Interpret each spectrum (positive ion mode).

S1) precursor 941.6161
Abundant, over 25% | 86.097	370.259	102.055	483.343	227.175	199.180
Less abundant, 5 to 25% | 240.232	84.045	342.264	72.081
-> C47H85N6O13+; most likely C47H84N6O13 as [M+H]+. No structure assigned. Retention 5.9 min.
Fragment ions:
483.343: C26H47N2O6+
370.259: C20H36NO5+
342.264: C19H36NO4+
240.232: C15H30NO+
227.175: C12H23N2O2+
199.180: C11H23N2O+
102.055: C4H8NO2+
86.097: C5H12N+
84.045: C4H6NO+
72.081: C4H10N+

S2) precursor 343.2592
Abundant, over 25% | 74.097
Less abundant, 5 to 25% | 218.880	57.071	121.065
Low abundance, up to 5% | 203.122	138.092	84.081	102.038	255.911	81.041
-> Ion formula C18H35N2O4+; adduct and structure open. Retention 3.2 min.
Fragment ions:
121.065: C8H9O+
74.097: C4H12N+
57.071: C4H9+

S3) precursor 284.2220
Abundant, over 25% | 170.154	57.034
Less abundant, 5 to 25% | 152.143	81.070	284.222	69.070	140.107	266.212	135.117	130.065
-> C16H30NO3+; most likely C16H29NO3 as [M+H]+. No structure assigned. Retention 4.2 min.
Fragment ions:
284.222: C16H30NO3+ precursor
266.212: C16H28NO2+ loss of H2O
170.154: C10H20NO+ loss of C6H10O2
152.143: C10H18N+ loss of C6H12O3
140.107: C8H14NO+ loss of C8H16O2
135.117: C10H15+ loss of C6H15NO3
130.065: C9H8N+ loss of C7H22O3
81.070: C6H9+
69.070: C5H9+
57.034: C3H5O+

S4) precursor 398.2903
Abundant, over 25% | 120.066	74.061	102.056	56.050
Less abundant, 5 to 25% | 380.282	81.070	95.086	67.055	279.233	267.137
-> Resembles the [M+H]+ spectrum of FA 16:1 amide of homoserine (m/z 356.2795); the precursor differs by +C2H2O. 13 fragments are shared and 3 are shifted. Formula C22H39NO5, [M+H]+. The link is tentative. Retention 4.5 min.
Fragment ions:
380.282: C22H38NO4+ loss of H2O
279.233: C18H31O2+ loss of C4H9NO3
120.066: C4H10NO3+
102.056: C4H8NO2+
95.086: C7H11+
81.070: C6H9+
74.061: C3H8NO+
67.055: C5H7+
56.050: C3H6N+

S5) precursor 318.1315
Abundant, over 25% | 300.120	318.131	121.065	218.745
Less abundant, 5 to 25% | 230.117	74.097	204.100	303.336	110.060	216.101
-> Ion formula C15H21NNaO5+; adduct and structure open. This ion alone may not settle the call. Retention 2.5 min.
Fragment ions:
318.131: C15H21NNaO5+ precursor
300.120: C15H19NNaO4+ loss of H2O
204.100: C10H15NNaO2+ loss of C5H6O3
121.065: C8H9O+ loss of C7H12NNaO4
110.060: C6H8NO+
74.097: C4H12N+

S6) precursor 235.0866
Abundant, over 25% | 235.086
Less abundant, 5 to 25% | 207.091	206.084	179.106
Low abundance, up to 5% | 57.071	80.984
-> Ion formula C15H11N2O+; adduct and structure open. Retention 2.6 min.
Fragment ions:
235.086: C15H11N2O+ precursor
207.091: C14H11N2+ loss of CO
206.084: C14H10N2+•

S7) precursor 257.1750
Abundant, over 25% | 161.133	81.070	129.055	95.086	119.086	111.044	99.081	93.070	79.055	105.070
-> Ion formula C14H25O4+; adduct and structure open. Retention 3.6 min.
Fragment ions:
161.133: C12H17+ loss of C2H8O4
129.055: C6H9O3+ loss of C8H16O
119.086: C9H11+ loss of C5H14O4
111.044: C6H7O2+ loss of C8H18O2
105.070: C8H9+ loss of C6H16O4
99.081: C6H11O+ loss of C8H14O3
95.086: C7H11+ loss of C7H14O4
93.070: C7H9+ loss of C7H16O4
81.070: C6H9+ loss of C8H16O4
79.055: C6H7+ loss of C8H18O4

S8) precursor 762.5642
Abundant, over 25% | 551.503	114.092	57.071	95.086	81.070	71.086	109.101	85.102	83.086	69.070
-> C41H81NO9P+; most likely C41H80NO9P as [M+H]+. No structure assigned. Retention 7.8 min.
Fragment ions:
551.503: C35H67O4+
114.092: C6H12NO+
109.101: C8H13+
95.086: C7H11+
85.102: C6H13+
83.086: C6H11+
81.070: C6H9+
71.086: C5H11+
69.070: C5H9+
57.071: C4H9+
Ranked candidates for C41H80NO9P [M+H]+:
CCCCCCCCCCCCCCCC(=O)OCC(COP(=O)(O)OCCNC(=O)CCC)OC(=O)CCCCCCCCCCCCCCC 44%
CCCCCCCCCCCCCCCCC(=O)OCC(COP(=O)(O)OCCNC(C)=O)OC(=O)CCCCCCCCCCCCCCCC 3%
other 53%

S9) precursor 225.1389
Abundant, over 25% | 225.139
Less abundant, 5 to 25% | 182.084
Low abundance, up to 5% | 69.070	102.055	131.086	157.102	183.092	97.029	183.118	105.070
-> C15H17N2+; most likely C15H16N2 as [M+H]+. No structure assigned. Retention 2.7 min.
Fragment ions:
225.139: C15H17N2+ precursor
183.118: C14H15+ loss of CH2N2
183.092: C12H11N2+ loss of C3H6
182.084: C12H10N2+•
157.102: C12H13+ loss of C3H4N2
131.086: C10H11+ loss of C5H6N2
105.070: C8H9+ loss of C7H8N2
69.070: C5H9+ loss of C10H8N2
Ranked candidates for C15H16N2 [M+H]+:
1-butyl-9H-pyrido[3,4-b]indole, CCCCc1nccc2c1[nH]c1ccccc12 21%
1-(2-methylpropyl)-9H-pyrido[3,4-b]indole, CC(C)Cc1nccc2c1[nH]c1ccccc12 18%
Marinoquinoline B, CC(C)Cc1nc2ccccc2c2cc[nH]c12 6%
other 55%

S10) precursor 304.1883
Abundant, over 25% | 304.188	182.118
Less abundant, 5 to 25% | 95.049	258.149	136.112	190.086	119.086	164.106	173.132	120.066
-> Ion formula C16H27NNaO3+; adduct and structure open. This ion alone may not settle the call. Retention 4.1 min.
Fragment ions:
304.188: C16H27NNaO3+ precursor
182.118: C10H16NO2+ loss of C6H11NaO
173.132: C13H17+ loss of C3H10NNaO3
136.112: C9H14N+ loss of C7H13NaO3
120.066: C4H10NO3+ loss of C12H17Na
119.086: C9H11+ loss of C7H16NNaO3
95.049: C6H7O+

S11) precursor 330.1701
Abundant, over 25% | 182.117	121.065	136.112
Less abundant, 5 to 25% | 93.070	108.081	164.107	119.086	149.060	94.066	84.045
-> Ion formula C19H24NO4+; adduct and structure open. Retention 3.5 min.
Fragment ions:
182.117: C10H16NO2+ loss of C9H8O2
164.107: C10H14NO+ loss of C9H10O3
149.060: C9H9O2+ loss of C10H15NO2
136.112: C9H14N+ loss of C10H10O4
121.065: C8H9O+
119.086: C9H11+
108.081: C7H10N+
94.066: C6H8N+
93.070: C7H9+
84.045: C4H6NO+

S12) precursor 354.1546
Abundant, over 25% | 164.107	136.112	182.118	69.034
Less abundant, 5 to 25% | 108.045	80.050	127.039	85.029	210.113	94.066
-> Tentative composition C17H24NO7+. Retention 3.0 min.
Fragment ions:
210.113: C11H16NO3+ loss of C6H8O4
182.118: C10H16NO2+ loss of C7H8O5
164.107: C10H14NO+ loss of C7H10O6
136.112: C9H14N+
127.039: C6H7O3+
108.045: C6H6NO+
94.066: C6H8N+
85.029: C4H5O2+
80.050: C5H6N+
69.034: C4H5O+

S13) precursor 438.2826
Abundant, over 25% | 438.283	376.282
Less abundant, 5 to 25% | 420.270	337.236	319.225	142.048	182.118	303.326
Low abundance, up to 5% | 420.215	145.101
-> C22H41NNaO6+; most likely C22H41NO6 as [M+Na]+. No structure assigned. Retention 4.5 min.
Fragment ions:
438.283: C22H41NNaO6+ precursor
376.282: C21H39NNaO3+ loss of CH2O3
337.236: C18H34NaO4+ loss of C4H7NO2
319.225: C18H32NaO3+ loss of C4H9NO3
182.118: C10H16NO2+
145.101: C11H13+
142.048: C4H9NNaO3+
Ranked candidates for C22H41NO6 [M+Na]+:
CC(O)C(NC(=O)CCCCCCCC1OC1CCCCCCCCO)C(=O)O (in silico) 7%
CC(O)C(NC(=O)CCCCCCCCCCCCCCCCC(=O)O)C(=O)O (in silico) 6%
other 87%

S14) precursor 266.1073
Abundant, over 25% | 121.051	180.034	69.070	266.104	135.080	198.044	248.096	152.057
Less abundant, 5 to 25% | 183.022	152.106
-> Ion formula C11H16N5OS+; adduct and structure open. Retention 2.9 min.
Fragment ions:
266.104: C11H16N5OS+ precursor
248.096: C11H14N5S+ loss of H2O
198.044: C6H8N5OS+ loss of C5H8
183.022: C5H5N5OS+•
180.034: C6H6N5S+ loss of C5H10O
152.106: C9H14NO+ loss of C2H2N4S
152.057: C5H6N5O+ loss of C6H10S
121.051: C5H5N4+ loss of C6H11NOS
69.070: C5H9+ loss of C6H7N5OS

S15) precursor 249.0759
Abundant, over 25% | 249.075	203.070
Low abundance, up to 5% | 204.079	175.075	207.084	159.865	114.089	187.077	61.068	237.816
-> C13H13O5+; most likely C13H12O5 as [M+H]+. No structure assigned. Retention 2.9 min.
Fragment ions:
249.075: C13H13O5+ precursor
204.079: C12H12O3+•
203.070: C12H11O3+ loss of CH2O2
187.077: C12H11O2+ loss of CH2O3
175.075: C11H11O2+ loss of C2H2O3

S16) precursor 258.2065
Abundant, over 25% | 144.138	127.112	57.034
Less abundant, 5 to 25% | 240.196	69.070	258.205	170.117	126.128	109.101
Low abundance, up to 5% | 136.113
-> C14H28NO3+; most likely C14H27NO3 as [M+H]+. No structure assigned. Retention 3.5 min.
Fragment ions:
258.205: C14H28NO3+ precursor
240.196: C14H26NO2+ loss of H2O
170.117: C9H16NO2+ loss of C5H12O
144.138: C8H18NO+ loss of C6H10O2
136.113: C9H14N+ loss of C5H14O3
127.112: C8H15O+ loss of C6H13NO2
126.128: C8H16N+ loss of C6H12O3
109.101: C8H13+ loss of C6H15NO3
69.070: C5H9+ loss of C9H19NO3
57.034: C3H5O+

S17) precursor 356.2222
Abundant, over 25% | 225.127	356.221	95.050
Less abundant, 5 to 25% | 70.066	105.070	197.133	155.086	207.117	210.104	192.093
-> Ion formula C22H30NO3+; adduct and structure open. Retention 4.1 min.
Fragment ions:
356.221: C22H30NO3+ precursor
225.127: C16H17O+ loss of C6H13NO2
210.104: C15H14O+•
207.117: C16H15+ loss of C6H15NO3
197.133: C15H17+ loss of C7H13NO3
192.093: C15H12+•
155.086: C12H11+
105.070: C8H9+
95.050: C6H7O+
70.066: C4H8N+

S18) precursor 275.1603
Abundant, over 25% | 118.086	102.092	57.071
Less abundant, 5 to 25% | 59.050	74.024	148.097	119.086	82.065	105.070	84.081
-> Ion formula C12H23N2O5+; adduct and structure open. Retention 3.5 min.
Fragment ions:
148.097: C6H14NO3+ loss of C6H9NO2
119.086: C9H11+ loss of C3H12N2O5
118.086: C5H12NO2+ loss of C7H11NO3
105.070: C8H9+ loss of C4H14N2O5
102.092: C5H12NO+ loss of C7H11NO4
84.081: C5H10N+ loss of C7H13NO5
82.065: C5H8N+ loss of C7H15NO5
74.024: C2H4NO2+
59.050: C3H7O+
57.071: C4H9+

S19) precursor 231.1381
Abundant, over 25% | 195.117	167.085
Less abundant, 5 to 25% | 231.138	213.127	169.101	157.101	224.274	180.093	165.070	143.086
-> Ion formula C15H19O2+; adduct and structure open. Retention 4.4 min.
Fragment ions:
231.138: C15H19O2+ precursor
213.127: C15H17O+ loss of H2O
195.117: C15H15+ loss of 2 H2O
180.093: C14H12+•
169.101: C13H13+ loss of C2H6O2
167.085: C13H11+ loss of C2H8O2
165.070: C13H9+ loss of C2H10O2
157.101: C12H13+ loss of C3H6O2
143.086: C11H11+ loss of C4H8O2

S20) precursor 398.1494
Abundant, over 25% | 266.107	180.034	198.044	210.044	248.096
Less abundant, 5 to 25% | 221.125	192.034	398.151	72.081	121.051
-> C16H24N5O5S+; most likely C16H23N5O5S as [M+H]+. No structure assigned. Retention 2.9 min.
Fragment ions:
398.151: C16H24N5O5S+ precursor
221.125: C7H17N4O4+ loss of C9H7NOS
198.044: C6H8N5OS+
180.034: C6H6N5S+
72.081: C4H10N+
Ranked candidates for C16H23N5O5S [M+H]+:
2-Methylthioribosyl-trans-zeatin, CSc1nc(NCC=C(C)CO)c2ncn(C3OC(CO)C(O)C3O)c2n1 8%
CC(C)=CCNc1nc(S(C)=O)nc2c1ncn2C1OC(CO)C(O)C1O (in silico) 4%
other 88%

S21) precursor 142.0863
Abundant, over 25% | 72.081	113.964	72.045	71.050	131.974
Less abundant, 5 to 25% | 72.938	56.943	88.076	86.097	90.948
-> Ion formula C7H12NO2+; adduct and structure open. May be an in-source fragment. Retention 2.8 min.
Fragment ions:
88.076: C4H10NO+ loss of C3H2O
86.097: C5H12N+ loss of C2O2
72.081: C4H10N+ loss of C3H2O2
72.045: C3H6NO+ loss of C4H6O
71.050: C4H7O+ loss of C3H5NO

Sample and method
The study covers: Botrytis cinerea, Bacillus subtilis
MS platform: Q Exactive HF
Study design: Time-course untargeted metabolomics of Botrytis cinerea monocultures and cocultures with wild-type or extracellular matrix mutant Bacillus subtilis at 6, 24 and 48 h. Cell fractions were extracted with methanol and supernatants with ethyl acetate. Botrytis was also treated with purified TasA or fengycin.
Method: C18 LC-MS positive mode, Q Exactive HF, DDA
Title: Botrytis-Bacillus - Interaction
Keywords: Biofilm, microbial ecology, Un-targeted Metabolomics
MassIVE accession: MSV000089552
